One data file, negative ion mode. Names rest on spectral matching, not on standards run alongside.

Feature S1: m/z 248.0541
over 20% at m/z 163.041	180.066 [C9H10NO3- loss of CHNaO2]	202.048 [C9H9NNaO3- loss of CH2O2]	217.115.
up to 20% at m/z 91.117	93.034 [C6H5O-]	119.050 [C8H7O-]	219.928	226.844	248.057.
-> The ion is C10H11NNaO5-. Class: Carboxylic acids and derivatives. Another ion of the same compound would help confirm this. Estimated probability 0.95. RT 2.6 min. CE 40.

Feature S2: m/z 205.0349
over 20% at m/z 87.008 [C3H3O3-]	125.023 [C6H5O3- loss of CH4O4]	205.034 [precursor].
up to 20% at m/z 71.049 [C4H7O-]	99.044 [C5H7O2-]	101.023 [C4H5O3-]	120.991	161.005	176.899	187.024 [C7H7O6- loss of H2O].
-> Level 3: C7H10O7 | [M-H]- | 2-methylcitrate or isomer | CC(C(=O)O)C(O)(CC(=O)O)C(=O)O. Belongs to Organic acids and derivatives / Carboxylic acids and derivatives. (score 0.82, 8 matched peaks). RT 2.2 min. CE 40.

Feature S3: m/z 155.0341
over 20% at m/z 55.018 [C3H3O-]	83.013 [C4H3O2- loss of C3H4O2]	83.050 [C5H7O- loss of C2O3]	84.021	85.029 [C4H5O2- loss of C3H2O2]	111.045 [C6H7O2- loss of CO2]	123.009	127.004 [C5H3O4- loss of C2H4]	137.098	155.034 [precursor].
-> The ion is C7H7O4-. Estimated probability 0.91. RT 0.3 min. CE 40.

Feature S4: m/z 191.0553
over 20% at m/z 85.028 [C4H5O2-]	87.008 [C3H3O3-]	111.008 [C5H3O3- loss of C2H8O3].
up to 20% at m/z 57.033 [C3H5O-]	102.948	129.018 [C5H5O4- loss of C2H6O2]	146.938	173.008.
-> The ion is C7H11O6-. Estimated probability 0.91. RT 2.4 min. CE 40.

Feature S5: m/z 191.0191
over 20% at m/z 85.028 [C4H5O2-]	87.008 [C3H3O3-]	111.008 [C5H3O3- loss of CH4O4]	191.019 [precursor].
up to 20% at m/z 57.033 [C3H5O-]	87.924	102.948	129.018 [C5H5O4- loss of CH2O3]	146.938	173.008 [C6H5O6- loss of H2O].
-> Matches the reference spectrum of Citric acid. Formula C6H8O7, ion [M-H]-, structure OC(=O)CC(O)(CC(=O)O)C(=O)O. Belongs to Carboxylic acids and derivatives. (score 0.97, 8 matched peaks). RT 2.4 min. CE 40.

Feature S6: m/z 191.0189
over 20% at m/z 85.028 [C4H5O2-]	87.008 [C3H3O3-]	111.008 [C5H3O3- loss of CH4O4]	191.019 [precursor].
up to 20% at m/z 57.033 [C3H5O-]	129.018 [C5H5O4- loss of CH2O3]	154.998	173.008 [C6H5O6- loss of H2O].
-> C6H8O7, seen as [M-H]-. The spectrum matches Citric acid, O=C(O)CC(O)(CC(=O)O)C(=O)O (MSI level 2). Class: Carboxylic acids and derivatives. RT 1.5 min. CE 40.

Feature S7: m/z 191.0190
over 20% at m/z 85.028 [C4H5O2-]	87.008 [C3H3O3-]	111.008 [C5H3O3- loss of CH4O4]	191.019 [precursor].
up to 20% at m/z 57.033 [C3H5O-]	67.018	129.018 [C5H5O4- loss of CH2O3]	173.008 [C6H5O6- loss of H2O].
-> Level 2: Citric acid | C6H8O7 | [M-H]- | O=C(O)C(O)(CC(=O)O)CC(=O)O. Class: Organic acids and derivatives > Carboxylic acids and derivatives. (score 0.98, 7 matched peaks). RT 2.1 min. CE 40.

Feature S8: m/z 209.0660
over 20% at m/z 85.028 [C4H5O2-]	129.018 [C5H5O4- loss of C2H8O3]	209.066 [precursor].
up to 20% at m/z 57.033 [C3H5O-]	59.013 [C2H3O2-]	71.013 [C3H3O2-]	87.008 [C3H3O3-]	89.023 [C3H5O3-]	111.008 [C5H3O3- loss of C2H10O4]	159.029 [C6H7O5- loss of CH6O2].
-> Ion C7H13O7-, likely [M-H]- of C7H14O7; structure open. Estimated probability 0.99. RT 1.5 min. CE 40.
Possible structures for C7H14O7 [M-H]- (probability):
- 2,4,5,6-tetrahydroxy-3-methoxyhexanoic acid, COC(C(O)C(=O)O)C(O)C(O)CO (in silico), p=0.12
- COC(CO)C(O)C(O)C(O)C(=O)O (in silico), p=0.03
- something else, p=0.85

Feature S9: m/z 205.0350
over 20% at m/z 99.044 [C5H7O2-]	101.023 [C4H5O3-]	125.023 [C6H5O3- loss of CH4O4]	136.985	145.013 [C5H5O5- loss of C2H4O2]	161.003	187.024	205.034 [precursor].
up to 20% at m/z 158.952	176.899.
-> The ion is C7H9O7-. Class: Carboxylic acids and derivatives. Estimated probability 0.99. RT 2.6 min. CE 40.

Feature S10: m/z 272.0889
over 20% at m/z 128.034 [C5H6NO3-]	143.045 [C5H7N2O3-]	254.079	272.090 [precursor].
up to 20% at m/z 58.029 [C2H4NO-]	74.024 [C2H4NO2-]	99.056 [C4H7N2O-]	179.048	204.089	210.091.
-> The ion is C10H14N3O6-. Class: Carboxylic acids and derivatives. Estimated probability 1.00. RT 2.1 min. CE 40.

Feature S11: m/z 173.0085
over 20% at m/z 85.028 [C4H5O2- loss of C2O4]	129.018 [C5H5O4- loss of CO2].
up to 20% at m/z 59.013	71.013	111.008 [C5H3O3- loss of CH2O3]	113.023	115.003	128.877	154.946	173.008 [precursor].
-> [M-H]-, C6H6O6, O=C(O)C=C(CC(=O)O)C(=O)O, Aconitic acid [level 2]. Class: Organic acids and derivatives > Carboxylic acids and derivatives. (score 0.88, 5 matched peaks). RT 2.4 min. CE 40.

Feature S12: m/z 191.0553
over 20% at m/z 85.028 [C4H5O2-]	87.008 [C3H3O3-]	111.008 [C5H3O3- loss of C2H8O3].
up to 20% at m/z 57.033 [C3H5O-]	67.018	102.948	129.018 [C5H5O4- loss of C2H6O2]	173.008.
-> The ion is C7H11O6-. Estimated probability 0.91. RT 1.9 min. CE 40.

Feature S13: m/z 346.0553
over 20% at m/z 78.958 [O3P-]	96.968 [H2O4P-]	346.056 [precursor].
up to 20% at m/z 134.046 [C5H4N5-]	138.979 [C2H4O5P-]	150.979 [C3H4O5P-]	211.001	300.969	301.013.
-> [M-H]-, C10H14N5O7P, n1cnc(N)c2ncn(C3OC(COP(=O)(O)O)C(O)C3O)c12, adenosine 5'-monophosphate [level 2] The spectrum does not separate it from 3'-AMP (Nc1ncnc2c1ncn2C1OC(CO)C(OP(=O)(O)O)C1O). (Nucleosides, nucleotides, and analogues > Purine nucleotides). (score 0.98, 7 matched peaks). RT 1.6 min. CE 40.

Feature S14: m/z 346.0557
over 20% at m/z 78.958 [O3P-]	96.968 [H2O4P-]	346.056 [precursor].
up to 20% at m/z 134.046 [C5H4N5-]	150.980	211.001 [C6H4N4O3P-].
-> [M-H]-, C10H14N5O7P, Nc1ncnc2c1ncn2C1OC(COP(=O)(O)O)C(O)C1O, adenosine 5'-monophosphate [level 2] Could also be 3'-AMP (Nc1ncnc2c1ncn2C1OC(CO)C(OP(=O)(O)O)C1O). Compound class: Nucleosides, nucleotides, and analogues > Purine nucleotides. RT 1.9 min. CE 40.

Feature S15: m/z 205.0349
over 20% at m/z 87.008 [C3H3O3-]	125.023 [C6H5O3- loss of CH4O4]	205.034 [precursor].
up to 20% at m/z 71.049 [C4H7O-]	81.034 [C5H5O-]	99.044 [C5H7O2-]	101.023 [C4H5O3-]	161.004	176.899	187.024 [C7H7O6- loss of H2O].
-> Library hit: 2-methylcitrate; C7H10O7; [M-H]-; CC(C(=O)O)C(O)(CC(=O)O)C(=O)O. Class: Organic acids and derivatives / Carboxylic acids and derivatives. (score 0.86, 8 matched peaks). RT 1.8 min. CE 40.

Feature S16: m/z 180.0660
over 20% at m/z 119.049 [C8H7O- loss of CH3NO2]	163.039 [C9H7O3- loss of NH3]	180.066 [precursor].
up to 20% at m/z 72.008 [C2H2NO2-]	92.919	93.033 [C6H5O- loss of C3H5NO2]	103.920	135.992	136.041	136.984.
-> Neutral formula C9H11NO3 ([M-H]-); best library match Tyrosine, SMILES NC(Cc1ccc(O)cc1)C(=O)O. (Organic acids and derivatives > Carboxylic acids and derivatives). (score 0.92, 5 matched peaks). RT 2.7 min. CE 40.

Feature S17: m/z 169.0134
over 20% at m/z 65.003 [C4HO-]	97.028 [C5H5O2- loss of C2O3]	125.996	141.020	153.991	169.014 [precursor].
up to 20% at m/z 97.065	99.008 [C4H3O3- loss of C3H2O2]	139.004	154.026.
-> The ion is C7H5O5-. Estimated probability 0.91. RT 0.1 min. CE 40.

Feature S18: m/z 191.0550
over 20% at m/z 85.028 [C4H5O2-]	87.008 [C3H3O3-]	111.008 [C5H3O3- loss of C2H8O3].
up to 20% at m/z 57.033 [C3H5O-]	129.018 [C5H5O4- loss of C2H6O2]	173.008.
-> The ion is C7H11O6-. Estimated probability 0.91. RT 2.2 min. CE 40.

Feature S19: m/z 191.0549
over 20% at m/z 85.028 [C4H5O2-]	87.008 [C3H3O3-]	111.008 [C5H3O3- loss of C2H8O3].
up to 20% at m/z 57.033 [C3H5O-]	102.948	129.018 [C5H5O4- loss of C2H6O2]	146.938	173.008.
-> The ion is C7H11O6-. Estimated probability 0.91. RT 2.4 min. CE 40.

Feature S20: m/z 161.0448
over 20% at m/z 57.033 [C3H5O-]	59.013 [C2H3O2-]	99.044 [C5H7O2- loss of CH2O3]	117.055 [C5H9O3- loss of CO2]	143.034 [C6H7O4- loss of H2O]	161.045 [precursor].
up to 20% at m/z 71.049 [C4H7O- loss of C2H2O4]	73.028 [C3H5O2- loss of C3H4O3]	85.028 [C4H5O2- loss of C2H4O3]	101.023 [C4H5O3- loss of C2H4O2].
-> The ion is C6H9O5-. Class: Fatty Acyls. Estimated probability 1.00. RT 2.4 min. CE 40.

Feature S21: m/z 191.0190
over 20% at m/z 85.028 [C4H5O2-]	87.008 [C3H3O3-]	111.008 [C5H3O3- loss of CH4O4]	191.019 [precursor].
up to 20% at m/z 57.033 [C3H5O-]	102.948	117.018	129.018 [C5H5O4- loss of CH2O3]	133.013	173.008 [C6H5O6- loss of H2O].
-> Level 2: Citric acid | C6H8O7 | [M-H]- | O=C(O)CC(O)(CC(=O)O)C(=O)O. Class: Organic acids and derivatives / Carboxylic acids and derivatives. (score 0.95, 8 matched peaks). RT 1.7 min. CE 40.

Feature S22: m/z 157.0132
over 20% at m/z 68.998 [C3HO2- loss of C3H4O3]	71.013 [C3H3O2- loss of C3H2O3]	85.029 [C4H5O2- loss of C2O3]	96.992 [C4HO3- loss of C2H4O2]	99.008 [C4H3O3- loss of C2H2O2]	111.008 [C5H3O3- loss of CH2O2]	127.003 [C5H3O4- loss of CH2O]	129.019 [C5H5O4- loss of CO]	139.004	157.014 [precursor].
-> The ion is C6H5O5-. Estimated probability 0.92. RT 0.1 min. CE 40.

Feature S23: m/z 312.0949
over 20% at m/z 134.046 [C5H4N5-].
up to 20% at m/z 58.987	106.901	112.012	192.025 [C4H6N3O6-]	193.982	224.821	266.093	300.975	301.013.
-> The ion is C11H14N5O6-. Estimated probability 1.00. RT 2.3 min. CE 40.

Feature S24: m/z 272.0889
over 20% at m/z 128.034 [C5H6NO3-]	143.045 [C5H7N2O3-]	272.089 [precursor].
up to 20% at m/z 58.029 [C2H4NO-]	74.024 [C2H4NO2-]	86.024 [C3H4NO2-]	99.055 [C4H7N2O-]	179.048	210.087 [C9H12N3O3- loss of CH2O3]	254.078.
-> The ion is C10H14N3O6-. Class: Carboxylic acids and derivatives. Estimated probability 1.00. RT 1.6 min. CE 40.

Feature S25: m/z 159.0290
over 20% at m/z 71.013 [C3H3O2- loss of C3H4O3]	73.029 [C3H5O2- loss of C3H2O3]	97.029 [C5H5O2- loss of CH2O3]	99.008 [C4H3O3- loss of C2H4O2]	101.024 [C4H5O3- loss of C2H2O2]	113.024 [C5H5O3- loss of CH2O2]	129.020	159.029 [precursor].
up to 20% at m/z 59.013 [C2H3O2-]	111.008 [C5H3O3- loss of CH4O2].
-> The ion is C6H7O5-. Estimated probability 0.92. RT 0.2 min. CE 40.

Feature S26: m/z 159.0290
over 20% at m/z 71.013 [C3H3O2- loss of C3H4O3]	73.029 [C3H5O2- loss of C3H2O3]	87.008 [C3H3O3- loss of C3H4O2]	97.029 [C5H5O2- loss of CH2O3]	99.008 [C4H3O3- loss of C2H4O2]	113.025	115.003 [C4H3O4- loss of C2H4O]	129.019 [C5H5O4- loss of CH2O]	159.029 [precursor].
up to 20% at m/z 111.009 [C5H3O3- loss of CH4O2].
-> The ion is C6H7O5-. Estimated probability 0.92. RT 0.4 min. CE 40.

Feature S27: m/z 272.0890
over 20% at m/z 99.055 [C4H7N2O-]	128.034 [C5H6NO3-]	143.045 [C5H7N2O3-]	272.088 [precursor].
up to 20% at m/z 74.024 [C2H4NO2-]	86.024 [C3H4NO2-]	179.047	210.088	213.266	254.078 [C10H12N3O5- loss of H2O].
-> The ion is C10H14N3O6-. Class: Carboxylic acids and derivatives. Estimated probability 1.00. RT 1.8 min. CE 40.

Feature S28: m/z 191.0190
over 20% at m/z 85.028 [C4H5O2-]	87.008 [C3H3O3-]	111.008 [C5H3O3- loss of CH4O4]	191.019 [precursor].
up to 20% at m/z 57.033 [C3H5O-]	102.948	129.018 [C5H5O4- loss of CH2O3]	173.008 [C6H5O6- loss of H2O].
-> C6H8O7, seen as [M-H]-. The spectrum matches Citric acid, OC(=O)C(O)(CC(=O)O)CC(=O)O (MSI level 2). Compound class: Carboxylic acids and derivatives. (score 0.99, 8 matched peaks). RT 1.9 min. CE 40.

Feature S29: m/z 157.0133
over 20% at m/z 68.997 [C3HO2- loss of C3H4O3]	71.013 [C3H3O2- loss of C3H2O3]	85.029 [C4H5O2- loss of C2O3]	87.008 [C3H3O3- loss of C3H2O2]	96.993 [C4HO3- loss of C2H4O2]	99.008 [C4H3O3- loss of C2H2O2]	115.004 [C4H3O4- loss of C2H2O]	127.002 [C5H3O4- loss of CH2O]	139.004	157.014 [precursor].
-> The ion is C6H5O5-. Estimated probability 0.92. RT 0.4 min. CE 40.

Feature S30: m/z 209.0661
over 20% at m/z 85.028 [C4H5O2-]	129.018 [C5H5O4- loss of C2H8O3]	209.066 [precursor].
up to 20% at m/z 57.033 [C3H5O-]	59.013 [C2H3O2-]	71.013 [C3H3O2-]	87.008 [C3H3O3-]	89.023 [C3H5O3-]	159.029 [C6H7O5- loss of CH6O2]	191.019.
-> The ion is C7H13O7-. Estimated probability 1.00. RT 1.7 min. CE 40.

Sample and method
Organism or sample type: Triticum aestivum
Mass spectrometer: Thermo Q Exactive HF-X Orbitrap
Sample metadata: material: grain; strain: Zhengmai 7698; extract: 80% methanol; method: negative polarity, C18; sample source: wheat grains; cultivar: ZM7698
Title: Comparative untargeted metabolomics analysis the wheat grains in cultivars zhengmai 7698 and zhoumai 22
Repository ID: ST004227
